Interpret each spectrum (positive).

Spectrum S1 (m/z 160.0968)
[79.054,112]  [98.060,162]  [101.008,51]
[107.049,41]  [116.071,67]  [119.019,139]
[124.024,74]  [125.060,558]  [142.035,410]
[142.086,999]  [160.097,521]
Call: Composition C7H14NO3+; not identified further. Elutes at 1.0 min.
Assigned peaks: 79.054: C6H7+; 98.060: C5H8NO+; 107.049: C7H7O+; 116.071: C5H10NO2+; 125.060: C7H9O2+; 142.086: C7H12NO2+; 160.097: C7H14NO3+ (precursor)

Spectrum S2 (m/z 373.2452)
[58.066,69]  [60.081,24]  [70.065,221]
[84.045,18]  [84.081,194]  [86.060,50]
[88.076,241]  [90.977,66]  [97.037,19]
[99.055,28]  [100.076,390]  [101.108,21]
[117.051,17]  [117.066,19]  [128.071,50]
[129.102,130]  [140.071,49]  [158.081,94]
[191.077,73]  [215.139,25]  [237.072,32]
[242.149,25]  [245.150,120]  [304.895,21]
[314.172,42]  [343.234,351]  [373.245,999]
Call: Composition C17H33N4O5+; not identified further. Elutes at 1.0 min.
Assigned peaks: 58.066: C3H8N+; 60.081: C3H10N+; 70.065: C4H8N+; 84.045: C4H6NO+; 84.081: C5H10N+; 86.060: C4H8NO+; 88.076: C4H10NO+; 99.055: C4H7N2O+; 100.076: C5H10NO+; 101.108: C5H13N2+; 117.066: C4H9N2O2+; 128.071: C6H10NO2+; 129.102: C6H13N2O+; 140.071: C7H10NO2+; 158.081: C7H12NO3+; 191.077: C5H11N4O4+; 215.139: C10H19N2O3+; 242.149: C11H20N3O3+; 245.150: C11H21N2O4+; 314.172: C14H24N3O5+; 343.234: C16H31N4O4+; 373.245: C17H33N4O5+ (precursor)

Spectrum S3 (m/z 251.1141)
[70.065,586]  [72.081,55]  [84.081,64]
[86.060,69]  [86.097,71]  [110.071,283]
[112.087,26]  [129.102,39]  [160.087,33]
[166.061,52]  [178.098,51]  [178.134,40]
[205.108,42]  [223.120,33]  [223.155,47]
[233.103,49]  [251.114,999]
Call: C11H15N4O3+; most likely C11H14N4O3 as [M+H]+. No structure assigned. Likely class: Carboxylic acids and derivatives. Elutes at 1.1 min.
Assigned peaks: 70.065: C4H8N+; 72.081: C4H10N+; 84.081: C5H10N+; 86.060: C4H8NO+; 86.097: C5H12N+; 110.071: C5H8N3+; 112.087: C5H10N3+; 160.087: C9H10N3+; 166.061: C7H8N3O2+; 178.098: C9H12N3O+; 205.108: C10H13N4O+; 223.120: C10H15N4O2+; 233.103: C11H13N4O2+; 251.114: C11H15N4O3+ (precursor)

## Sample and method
Source given for the study: 818|Bacteroides thetaiotaomicron
Mass spectrometer: Q Exactive
Run details: medium: PSB; method: C18 reverse phase, positive mode, Q Exactive; extract: C18 SPE, methanol-water (1:1); treatment: Fries extract; time: 0 h
Title: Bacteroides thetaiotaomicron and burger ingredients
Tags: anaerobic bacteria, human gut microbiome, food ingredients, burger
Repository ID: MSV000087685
